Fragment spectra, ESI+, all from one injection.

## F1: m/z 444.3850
(416.3896,100.00%)[C28H50NO+ loss of CO] (150.0917,31.45%)[C9H12NO+] (417.3932,22.49%)
(444.3844,14.67%)[precursor] (151.0998,11.72%) (59.0613,6.57%)
Which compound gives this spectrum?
Ion C29H50NO2+; neutral C29H49NO2, RDBE 6; structure open. Retention 7.5 min.

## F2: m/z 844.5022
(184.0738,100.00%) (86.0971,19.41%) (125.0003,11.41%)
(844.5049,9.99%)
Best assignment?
Unassigned. Retention 9.3 min.

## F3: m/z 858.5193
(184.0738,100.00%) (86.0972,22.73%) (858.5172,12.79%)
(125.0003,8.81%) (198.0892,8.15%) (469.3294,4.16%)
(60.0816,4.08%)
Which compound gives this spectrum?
Unassigned. Retention 9.8 min.

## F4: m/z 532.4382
(445.3679,100.00%)[C29H49O3+ loss of C4H9NO] (532.4379,22.30%)[precursor] (446.3732,19.93%)
(514.4254,13.92%)[C33H56NO3+ loss of H2O] (70.0659,11.11%)[C4H8N+] (69.0707,8.52%)[C5H9+]
Which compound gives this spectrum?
Ion C33H58NO4+; neutral C33H57NO4, RDBE 6; structure open. Retention 12.5 min.

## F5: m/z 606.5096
(81.0708,100.00%)[C6H9+] (95.0863,90.61%)[C7H11+] (311.2591,79.67%)[C19H35O3+]
(67.0551,69.53%)[C5H7+] (571.4752,66.63%)[C37H63O4+ loss of H2O + NH3] (69.0708,59.66%)[C5H9+]
(83.0864,54.86%)[C6H11+] (109.1019,49.87%)[C8H13+] (93.0706,40.53%)[C7H9+]
(121.1015,37.31%)[C9H13+] (57.0709,37.07%)[C4H9+] (79.0552,36.67%)[C6H7+]
(335.2588,35.25%)[C21H35O3+] (71.0865,34.07%)[C5H11+] (107.0861,32.32%)[C8H11+]
(337.2744,29.45%)[C21H37O3+] (85.1018,27.90%)[C6H13+] (97.1019,26.18%)[C7H13+]
(149.1331,22.96%)[C11H17+] (309.2437,22.95%)[C19H33O3+] (123.1170,20.48%)[C9H15+]
(55.0551,20.17%)[C4H7+]
What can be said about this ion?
The ion is C37H68NO5+. Likely class: Glycerolipids. (p = 1.00). Retention 12.7 min.

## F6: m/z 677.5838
(145.0974,100.00%)[C6H13N2O2+] (381.3122,40.23%)[C22H41N2O3+] (677.5828,20.97%)[precursor]
(82.0658,16.56%)[C5H8N+] (59.0612,15.88%)[C2H7N2+] (399.3238,13.09%)[C22H43N2O4+]
(382.3149,8.36%) (363.3015,7.04%)[C22H39N2O2+] (71.0863,6.90%)[C5H11+]
(88.1128,6.28%)[C5H14N+] (100.0762,6.12%)[C5H10NO+]
Annotation?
The ion is C41H77N2O5+. This ion alone may not settle the call. (p = 0.91). Retention 13.4 min.

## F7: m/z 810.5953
(184.0738,100.00%) (264.2690,42.11%)[C18H34N+] (86.0972,37.70%)[C5H12N+]
(146.9821,20.89%) (626.5863,16.37%) (627.5898,14.61%)[C39H80O3P+]
(125.0003,8.98%)[C2H6O4P+] (750.5814,8.42%)[C44H81NO6P+ loss of C2H4O2] (751.5818,6.48%)
(630.6194,6.31%)[C42H80NO2+] (60.0818,4.58%)[C3H10N+] (265.2720,4.53%)
(71.0738,4.21%) (91.9305,4.15%)
Identity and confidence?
[M+H]+ of PC 38:4, C46H84NO8P. (p = 0.92). Retention 14.0 min.

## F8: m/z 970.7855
(81.0707,100.00%)[C6H9+] (91.0550,92.53%)[C7H7+] (95.0862,87.55%)[C7H11+]
(625.5208,73.88%)[C41H69O4+] (79.0550,64.21%)[C6H7+] (649.5201,63.13%)[C43H69O4+]
(93.0706,61.57%)[C7H9+] (105.0705,57.37%)[C8H9+] (119.0860,48.75%)[C9H11+]
(133.1015,37.82%)[C10H13+] (131.0860,37.26%)[C10H11+] (117.0704,34.79%)[C9H9+]
(623.5041,33.72%)[C41H67O4+] (121.1017,33.45%)[C9H13+] (107.0861,32.69%)[C8H11+]
(69.0708,32.37%)[C5H9+] (109.1018,31.57%)[C8H13+] (339.2898,25.59%)[C21H39O3+]
(626.5268,24.57%) (203.1799,24.13%)[C15H23+] (83.0863,23.82%)[C6H11+]
(145.1014,22.44%)[C11H13+]
Identity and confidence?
Ion C63H104NO6+, likely [M+NH4]+ of C63H100O6; structure open. (p = 0.99). Retention 15.8 min.

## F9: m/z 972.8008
(95.0863,100.00%)[C7H11+] (81.0707,87.94%)[C6H9+] (91.0550,74.95%)[C7H7+]
(93.0706,61.28%)[C7H9+] (79.0551,57.76%)[C6H7+] (625.5212,55.91%)[C41H69O4+]
(109.1019,46.90%)[C8H13+] (105.0706,46.07%)[C8H9+] (69.0708,46.02%)[C5H9+]
(673.4469,43.70%) (119.0861,43.38%)[C9H11+] (83.0864,39.99%)[C6H11+]
(121.1017,38.60%)[C9H13+] (651.5376,37.79%)[C43H71O4+] (675.4706,37.21%)[C43H63O6+]
(107.0863,34.38%)[C8H11+] (627.5352,32.96%)[C41H71O4+] (601.5211,32.93%)[C39H69O4+]
(339.2909,28.86%)[C21H39O3+] (135.1172,28.44%)[C10H15+] (117.0704,26.00%)[C9H9+]
(133.1015,25.73%)[C10H13+]
What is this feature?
Tentative composition C63H106NO6+. Retention 16.1 min.

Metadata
Organism or sample type: Homo sapiens
MS platform: Q-Exactive
Preparation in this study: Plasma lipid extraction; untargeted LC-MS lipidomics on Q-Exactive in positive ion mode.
Method: positive mode LC-MS, Q-Exactive
Material: plasma
Clinical group: normal control
Study: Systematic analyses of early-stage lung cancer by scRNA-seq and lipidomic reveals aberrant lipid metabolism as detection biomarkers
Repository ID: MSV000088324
